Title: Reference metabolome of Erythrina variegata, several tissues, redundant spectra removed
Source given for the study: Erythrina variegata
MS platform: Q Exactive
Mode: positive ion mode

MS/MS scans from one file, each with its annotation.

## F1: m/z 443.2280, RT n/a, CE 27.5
strong (>30%): 69.0707 [C5H9+] 81.0706 [C6H9+] 85.0291 [C4H5O2+] 93.0705 [C7H9+] 95.0861 [C7H11+] 105.0703 [C8H9+] 107.0861 [C8H11+] 109.1016 [C8H13+] 119.0859 [C9H11+] 121.1016 [C9H13+] 123.1173 [C9H15+] 133.1015 [C10H13+] 135.1172 [C10H15+] 161.1326 [C12H17+] 163.1484 [C12H19+] 175.1483 [C13H19+] 177.1639 [C13H21+] 399.1991
medium (5-30%): 67.0551 [C5H7+] 69.0344 [C4H5O+] 79.0550 [C6H7+] 81.0341 [C5H5O+] 91.0548 [C7H7+] 145.1012 [C11H13+] 159.1171 [C12H15+] 201.1640 [C15H21+] 285.1853 [C19H25O2+ loss of C3H10O7] 407.2063 [C22H31O7+ loss of 2 H2O]
Result: Ion C22H35O9+, likely [M+H]+ of C22H34O9; structure open. Estimated probability 0.96.

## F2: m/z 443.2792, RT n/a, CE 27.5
strong (>30%): 443.2792 [C27H39O5+ (precursor)]
medium (5-30%): 55.0551 [C4H7+] 67.0551 [C5H7+] 69.0707 [C5H9+] 79.0549 [C6H7+] 81.0706 [C6H9+] 91.0548 [C7H7+] 93.0705 [C7H9+] 95.0861 [C7H11+] 105.0703 [C8H9+] 107.0861 [C8H11+] 117.0702 [C9H9+] 119.0858 [C9H11+] 129.0701 [C10H9+] 131.0857 [C10H11+] 133.1011 [C10H13+] 141.0699 [C11H9+] 143.0856 [C11H11+] 145.1013 [C11H13+] 155.0856 [C12H11+] 157.1013 [C12H13+] 167.0853 [C13H11+] 169.1010 [C13H13+] 171.1170 [C13H15+] 181.1012 [C14H13+] 351.2320 [C24H31O2+ loss of C3H8O3] 369.2425 [C24H33O3+ loss of C3H6O2] 387.2532 [C24H35O4+ loss of C3H4O]
Result: The ion is C27H39O5+. Estimated probability 1.00.

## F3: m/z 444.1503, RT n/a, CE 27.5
strong (>30%): 91.0548 [C7H7+] 103.0546 [C8H7+] 121.0651 [C8H9O+] 136.0758 [C8H10NO+] 196.0970 [C10H14NO3+]
medium (5-30%): 69.0343 [C4H5O+] 81.0342 [C5H5O+] 85.0291 [C4H5O2+] 87.0083 [C3H3O3+] 97.0290 [C5H5O2+] 105.0701 [C8H9+] 109.0289 [C6H5O2+] 118.0653 [C8H8N+] 119.0734 124.0393 [C6H6NO2+] 127.0391 [C6H7O3+] 130.0654 [C9H8N+] 131.0493 [C9H7O+] 132.0808 [C9H10N+] 135.0806 [C9H11O+] 160.0760 [C10H10NO+] 163.0755 [C10H11O2+] 190.0862 [C11H12NO2+] 250.1075 [C13H16NO4+ loss of C6H10O7] 318.0821 [C12H16NO9+ loss of C7H10O2] 340.1395 [C16H22NO7+ loss of C3H4O4] 408.1284 [C19H22NO9+ loss of 2 H2O] 426.1398 [C19H24NO10+ loss of H2O]
Result: The ion is C19H26NO11+. Class: Carboxylic acids and derivatives. Estimated probability 0.98.

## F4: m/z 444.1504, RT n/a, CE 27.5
strong (>30%): 91.0548 [C7H7+] 136.0758 [C8H10NO+] 196.0970 [C10H14NO3+]
medium (5-30%): 69.0344 [C4H5O+] 81.0342 [C5H5O+] 85.0291 [C4H5O2+] 87.0082 [C3H3O3+] 97.0290 [C5H5O2+] 103.0547 [C8H7+] 109.0289 [C6H5O2+] 118.0655 [C8H8N+] 119.0733 [C8H9N+•] 120.0811 [C8H10N+] 121.0651 [C8H9O+] 127.0393 [C6H7O3+] 131.0491 [C9H7O+] 132.0810 [C9H10N+] 163.0754 [C10H11O2+] 250.1080 [C13H16NO4+ loss of C6H10O7] 426.1393 [C19H24NO10+ loss of H2O]
weak (<5%): 58.0297 [C2H4NO+] 59.0502 73.0292 [C3H5O2+] 105.0186 [C3H5O4+] 145.0496 159.0293 [C6H7O5+] 318.0816 340.1401
Result: The ion is C19H26NO11+. Class: Carboxylic acids and derivatives. Estimated probability 0.98.

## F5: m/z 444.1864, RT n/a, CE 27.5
strong (>30%): 97.0289 [C5H5O2+] 101.0238 [C4H5O3+] 119.0342 [C4H7O4+] 127.0392 [C6H7O3+]
medium (5-30%): 53.0394 [C4H5+] 57.0344 [C3H5O+] 69.0342 [C4H5O+] 81.0342 [C5H5O+] 85.0291 [C4H5O2+] 99.0447 [C5H7O2+] 108.0449 109.0288 [C6H5O2+] 131.0339 [C5H7O4+] 145.0495 [C6H9O4+] 173.0448 [C7H9O5+] 245.0654 [C10H13O7+ loss of C10H17NO3]
weak (<5%): 55.0187 68.9980 71.0498 73.0291 81.0705 91.0548 95.0857 98.9759 137.0594 [C8H9O2+] 161.0447 227.0552 [C10H11O6+] 262.0917
Result: Ion C20H30NO10+, likely [M+NH4]+ of C20H26O10; structure open. Estimated probability 1.00.

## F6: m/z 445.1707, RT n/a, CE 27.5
strong (>30%): 107.0860 [C8H11+] 197.1174 [C11H17O3+]
medium (5-30%): 69.0343 [C4H5O+] 81.0342 [C5H5O+] 85.0291 [C4H5O2+] 109.0289 [C6H5O2+] 127.0393 [C6H7O3+] 133.1013 [C10H13+] 167.1068 [C10H15O2+] 179.1068 [C11H15O2+] 313.0705 [C17H13O6+ loss of C3H16O5]
weak (<5%): 87.0084 [C3H3O3+] 91.0547 93.0705 97.0289 105.0703 [C8H9+] 119.0858 121.1013 135.1172 151.1119 [C10H15O+] 161.0962 [C11H13O+] 207.0656 [C11H11O4+] 231.0502 298.0474 367.0812 409.0938 427.1027 445.1711 [C20H29O11+ (precursor)]
Result: Ion C20H29O11+, likely [M+H]+ of C20H28O11; structure open. Estimated probability 0.97.
Ranked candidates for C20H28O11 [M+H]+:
  CC1(C)CC(OC2OC(COC(=O)CC(=O)O)C(O)C(O)C2O)CC2(C)OC(=O)C=C12 (in silico) (0.11)
  not listed (0.89)

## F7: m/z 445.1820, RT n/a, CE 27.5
strong (>30%): 137.0598 [C8H9O2+] 283.1289 [C13H19N2O5+ loss of C6H10O5]
medium (5-30%): 84.0450 [C4H6NO+] 91.0546 [C7H7+] 119.0494 [C8H7O+] 130.0501 [C5H8NO3+] 154.0863 [C8H12NO2+] 266.1024 [C13H16NO5+ loss of C6H13NO5] 445.1823 [C19H29N2O10+ (precursor)]
weak (<5%): 85.0291 [C4H5O2+] 220.0967 237.1230
Result: Ion C19H29N2O10+, likely [M+H]+ of C19H28N2O10; structure open. Class: Carboxylic acids and derivatives. Estimated probability 0.99.

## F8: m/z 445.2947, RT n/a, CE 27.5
strong (>30%): 67.0551 [C5H7+] 81.0706 [C6H9+] 91.0548 [C7H7+] 105.0704 [C8H9+] 119.0859 [C9H11+] 131.0858 [C10H11+] 445.2953 [C27H41O5+ (precursor)]
medium (5-30%): 55.0552 [C4H7+] 69.0707 [C5H9+] 79.0550 [C6H7+] 83.0863 [C6H11+] 93.0705 [C7H9+] 95.0862 [C7H11+] 107.0861 [C8H11+] 117.0705 [C9H9+] 121.1013 [C9H13+] 129.0701 [C10H9+] 133.1012 [C10H13+] 143.0858 [C11H11+] 145.1015 [C11H13+] 157.1013 [C12H13+] 159.1174 [C12H15+] 169.1016 [C13H13+] 171.1169 [C13H15+] 343.2641 [C23H35O2+ loss of C4H6O3] 353.2478 [C24H33O2+ loss of C3H8O3] 371.2588 [C24H35O3+ loss of C3H6O2] 389.2690 [C24H37O4+ loss of C3H4O]
Result: The ion is C27H41O5+. Estimated probability 0.99.

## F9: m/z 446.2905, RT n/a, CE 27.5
strong (>30%): 137.0599 [C8H9O2+] 402.2643 [C24H36NO4+ loss of C2H4O] 446.2908 [C26H40NO5+ (precursor)]
medium (5-30%): 91.0548 [C7H7+] 119.0496 [C8H7O+] 266.2118 [C16H28NO2+ loss of C10H12O3]
weak (<5%): 80.0502 [C5H6N+] 81.0705 108.0810 110.0968 122.0965 136.1124 216.1020 248.2008 [C16H26NO+ loss of C10H14O4] 278.2123
Result: The ion is C26H40NO5+. Estimated probability 0.98.

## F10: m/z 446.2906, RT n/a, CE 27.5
strong (>30%): 137.0598 [C8H9O2+] 402.2641 [C24H36NO4+ loss of C2H4O] 446.2906 [C26H40NO5+ (precursor)]
medium (5-30%): 80.0502 [C5H6N+] 91.0549 [C7H7+] 119.0494 [C8H7O+] 266.2115 [C16H28NO2+ loss of C10H12O3]
weak (<5%): 67.0551 81.0706 [C6H9+] 122.0969 136.1125 164.0709 216.1021 [C13H14NO2+] 248.2008 [C16H26NO+ loss of C10H14O4] 250.1812 258.1492
Result: The ion is C26H40NO5+. Estimated probability 0.98.

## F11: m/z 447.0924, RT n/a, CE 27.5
strong (>30%): 271.0602 [C15H11O5+ loss of C6H8O6]
weak (<5%): 153.0183 [C7H5O4+] 447.0925 [C21H19O11+ (precursor)]
Result: Ion C21H19O11+, likely [M+H]+ of C21H18O11; structure open. Class: Isoflavonoids. Estimated probability 0.99.
Ranked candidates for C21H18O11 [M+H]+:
  O=C(O)C1OC(Oc2cc(O)c3c(=O)c(-c4ccc(O)cc4)coc3c2)C(O)C(O)C1O (0.16)
  not listed (0.84)

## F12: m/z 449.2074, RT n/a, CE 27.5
strong (>30%): 91.0548 [C7H7+] 119.0495 [C8H7O+] 151.0755 [C9H11O2+] 299.1391 [C17H19N2O3+ loss of C9H10O2] 449.2077 [C26H29N2O5+ (precursor)]
medium (5-30%): 95.0497 [C6H7O+] 130.0653 [C9H8N+] 221.1074 [C15H13N2+] 223.1232 [C15H15N2+] 267.1132 [C16H15N2O2+ loss of C10H14O3] 373.1914 [C24H25N2O2+ loss of C2H4O3] 417.1816 [C25H25N2O4+ loss of CH4O]
weak (<5%): 65.0394 136.0521 137.0597 194.0965 206.0983 207.0914 [C14H11N2+] 208.0978 222.1150 235.1238 249.1022 [C16H13N2O+] 287.0554 299.0559 329.0655 405.2184
Result: The ion is C26H29N2O5+. Estimated probability 0.99.

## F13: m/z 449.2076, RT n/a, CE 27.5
strong (>30%): 91.0549 [C7H7+] 119.0495 [C8H7O+] 151.0755 [C9H11O2+] 299.1391 [C17H19N2O3+ loss of C9H10O2] 449.2087 [C26H29N2O5+ (precursor)]
medium (5-30%): 95.0497 [C6H7O+] 130.0653 [C9H8N+] 136.0519 137.0599 [C8H9O2+] 221.1074 [C15H13N2+] 223.1232 [C15H15N2+] 267.1132 [C16H15N2O2+ loss of C10H14O3] 299.0554 329.0658 373.1908 [C24H25N2O2+ loss of C2H4O3] 417.1810 [C25H25N2O4+ loss of CH4O]
weak (<5%): 70.0659 136.0757 206.0985 207.0921 222.1151 235.1227 249.1028 [C16H13N2O+] 287.0563 287.1382 353.0650 383.0758 413.0858
Result: The ion is C26H29N2O5+. Estimated probability 0.99.

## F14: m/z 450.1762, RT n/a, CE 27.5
strong (>30%): 123.0443 [C7H7O2+] 164.0707 [C9H10NO2+] 450.1760 [C22H28NO9+ (precursor)]
medium (5-30%): 69.0343 [C4H5O+] 85.0291 [C4H5O2+] 143.0493 [C10H7O+] 161.0599 [C10H9O2+] 271.0966 [C16H15O4+ loss of C6H13NO5] 288.1231 [C16H18NO4+ loss of C6H10O5]
weak (<5%): 57.0342 61.0294 81.0342 91.0548 97.0289 [C5H5O2+] 115.0545 [C9H7+] 127.0394 137.0599 [C8H9O2+] 207.0809 235.0759 253.0872
Result: Ion C22H28NO9+, likely [M+H]+ of C22H27NO9; structure open. Class: Isoquinolines and derivatives. Estimated probability 0.98.
Ranked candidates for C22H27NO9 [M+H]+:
  OCC1OC(Oc2cc(CC3NCCc4cc(O)c(O)cc43)ccc2O)C(O)C(O)C1O (in silico) (0.13)
  OCC1OC(Oc2ccc(CC3NCCc4cc(O)c(O)cc43)cc2O)C(O)C(O)C1O (in silico) (0.04)
  not listed (0.83)

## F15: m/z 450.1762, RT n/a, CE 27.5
strong (>30%): 164.0707 [C9H10NO2+] 450.1759 [C22H28NO9+ (precursor)]
medium (5-30%): 85.0290 [C4H5O2+] 123.0443 [C7H7O2+] 143.0493 [C10H7O+] 161.0599 [C10H9O2+] 271.0964 [C16H15O4+ loss of C6H13NO5] 288.1230 [C16H18NO4+ loss of C6H10O5]
weak (<5%): 69.0344 [C4H5O+] 81.0343 97.0289 115.0546 [C9H7+] 137.0598
Result: Ion C22H28NO9+, likely [M+H]+ of C22H27NO9; structure open. Class: Isoquinolines and derivatives. Estimated probability 0.99.
Ranked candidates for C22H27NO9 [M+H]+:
  OCC1OC(Oc2cc(CC3NCCc4cc(O)c(O)cc43)ccc2O)C(O)C(O)C1O (in silico) (0.13)
  OCC1OC(Oc2ccc(CC3NCCc4cc(O)c(O)cc43)cc2O)C(O)C(O)C1O (in silico) (0.04)
  not listed (0.83)

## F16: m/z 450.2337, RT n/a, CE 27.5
strong (>30%): 121.0650 [C8H9O+] 147.1170 [C11H15+] 217.1225 [C14H17O2+] 235.1332 [C14H19O3+] 253.1437 [C14H21O4+ loss of C6H15NO6] 288.0590 300.0583 330.0691
medium (5-30%): 69.0344 [C4H5O+] 81.0706 [C6H9+] 93.0706 [C7H9+] 97.0654 [C6H9O+] 105.0703 [C8H9+] 107.0860 [C8H11+] 109.0289 [C6H5O2+] 109.0653 [C7H9O+] 125.0599 [C7H9O2+] 127.0393 [C6H7O3+] 175.1120 [C12H15O+] 189.1279 [C13H17O+] 193.1229 [C12H17O2+] 211.1331 [C12H19O3+] 271.1544 [C14H23O5+ loss of C6H13NO5] 287.0555 299.0555 354.0703 384.0794 397.1881
Result: Ion C20H36NO10+, likely [M+NH4]+ of C20H32O10; structure open. Estimated probability 0.98.

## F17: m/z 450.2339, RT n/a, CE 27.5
strong (>30%): 85.0291 [C4H5O2+] 97.0290 [C5H5O2+] 105.0187 [C3H5O4+] 127.0393 [C6H7O3+] 149.1327 [C11H17+]
medium (5-30%): 69.0343 [C4H5O+] 73.0292 [C3H5O2+] 81.0342 [C5H5O+] 81.0706 [C6H9+] 87.0084 [C3H3O3+] 93.0705 [C7H9+] 95.0861 [C7H11+] 99.0447 [C5H7O2+] 107.0861 [C8H11+] 109.0288 [C6H5O2+] 121.1015 [C9H13+] 123.1173 [C9H15+] 145.0497 [C6H9O4+] 159.0291 [C6H7O5+] 165.1275 [C11H17O+] 167.1433 [C11H19O+] 231.0500 [C9H11O7+] 272.2007 [C18H26NO+ loss of C2H10O9] 299.0553 300.0587 330.0688 354.0694 432.1019
Result: Ion C20H36NO10+, likely [M+NH4]+ of C20H32O10; structure open. Estimated probability 0.97.

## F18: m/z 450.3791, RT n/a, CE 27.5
strong (>30%): 57.0708 [C4H9+] 59.0500 [C3H7O+] 71.0863 [C5H11+] 85.1019 [C6H13+] 87.0447 [C4H7O2+]
medium (5-30%): 99.1174 [C7H15+] 117.0915 [C6H13O2+] 155.1798 [C11H23+] 213.2215 [C14H29O+] 271.2633 [C17H35O2+ loss of C7H17NO4]
weak (<5%): 57.0343 [C3H5O+] 113.1332 [C8H17+] 171.1085 300.0569
Result: Ion C24H52NO6+, likely [M+NH4]+ of C24H48O6; structure open. Class: Organooxygen compounds. Estimated probability 0.92.

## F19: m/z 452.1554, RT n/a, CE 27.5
strong (>30%): 69.0343 [C4H5O+] 81.0343 [C5H5O+] 85.0291 [C4H5O2+] 87.0084 [C3H3O3+] 87.0447 [C4H7O2+] 109.0289 [C6H5O2+] 127.0393 [C6H7O3+] 130.0654 [C9H8N+] 204.1023 [C12H14NO2+] 216.1022 [C13H14NO2+] 246.1127 [C14H16NO3+] 312.1231 [C18H18NO4+ loss of C3H8O6]
medium (5-30%): 55.0187 [C3H3O+] 97.0290 [C5H5O2+] 99.0446 [C5H7O2+] 105.0188 [C3H5O4+] 118.0655 [C8H8N+] 145.0498 [C6H9O4+] 159.0290 [C6H7O5+] 160.0759 [C10H10NO+] 168.0811 [C12H10N+] 186.0914 [C12H12NO+] 198.0917 [C13H12NO+] 200.1076 [C13H14NO+] 228.1018 [C14H14NO2+] 294.1131 [C18H16NO3+ loss of C3H10O7] 416.1342 [C21H22NO8+ loss of 2 H2O] 434.1447 [C21H24NO9+ loss of H2O]
Result: The ion is C21H26NO10+. Estimated probability 1.00.

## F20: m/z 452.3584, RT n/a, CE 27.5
strong (>30%): 57.0708 [C4H9+] 59.0500 [C3H7O+] 71.0863 [C5H11+] 73.0292 [C3H5O2+] 85.1019 [C6H13+]
medium (5-30%): 89.0604 [C4H9O2+] 99.1172 [C7H15+] 103.0758 [C5H11O2+] 117.0914 [C6H13O2+] 133.0861 [C6H13O3+] 141.1639 [C10H21+] 155.1797 [C11H23+] 199.2059 [C13H27O+] 243.2326 [C15H31O2+] 257.2479 [C16H33O2+ loss of C7H17NO5]
weak (<5%): 69.0708 [C5H9+] 83.0862 87.0448 87.0812 101.0967 185.1901 [C12H25O+] 195.1227 213.2218 [C14H29O+] 239.1493 301.2737 407.3369 435.3704 452.3568 [C23H50NO7+ (precursor)]
Result: Ion C23H50NO7+, likely [M+NH4]+ of C23H46O7; structure open. Estimated probability 0.90.

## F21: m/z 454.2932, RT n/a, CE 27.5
strong (>30%): 313.2738 [C19H37O3+ loss of C2H8NO4P]
medium (5-30%): 57.0708 [C4H9+] 62.0609 [C2H8NO+] 71.0864 [C5H11+] 81.0706 [C6H9+] 85.1020 [C6H13+] 95.0861 [C7H11+] 98.9849 [H4O4P+] 155.0103 [C3H8O5P+] 282.2792 [C18H36NO+ loss of C3H9O6P] 393.2400 [C19H38O6P+ loss of C2H7NO] 436.2820 [C21H43NO6P+ loss of H2O]
weak (<5%): 55.0550 57.0345 [C3H5O+] 67.0551 69.0708 83.0862 89.0603 97.1016 109.1016 [C8H13+] 133.0858 216.0636 454.2905 [C21H45NO7P+ (precursor)]
Result: Lipid: LPE 16:0 (C21H44NO7P, [M+H]+). The spectrum gives chain length, not branching or attachment site.

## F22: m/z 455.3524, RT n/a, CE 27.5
strong (>30%): 189.1640 [C14H21+] 207.1745 [C14H23O+] 229.1589 [C16H21O+] 455.3523 [C30H47O3+ (precursor)]
medium (5-30%): 57.0706 [C4H9+] 81.0708 [C6H9+] 93.0704 [C7H9+] 95.0861 [C7H11+] 105.0704 [C8H9+] 107.0860 [C8H11+] 109.1017 [C8H13+] 119.0859 [C9H11+] 121.1014 [C9H13+] 125.0599 [C7H9O2+] 133.1012 [C10H13+] 135.1170 [C10H15+] 145.1014 [C11H13+] 147.1172 [C11H15+] 173.0959 [C12H13O+] 175.1120 [C12H15O+] 187.1125 [C13H15O+] 205.1594 [C14H21O+] 215.1431 [C15H19O+] 231.1748 [C16H23O+] 233.1534 [C15H21O2+] 247.1695 [C16H23O2+] 437.3419 [C30H45O2+ loss of H2O]
weak (<5%): 243.1750 [C17H23O+]
Result: The ion is C30H47O3+. Class: Prenol lipids. Estimated probability 1.00.
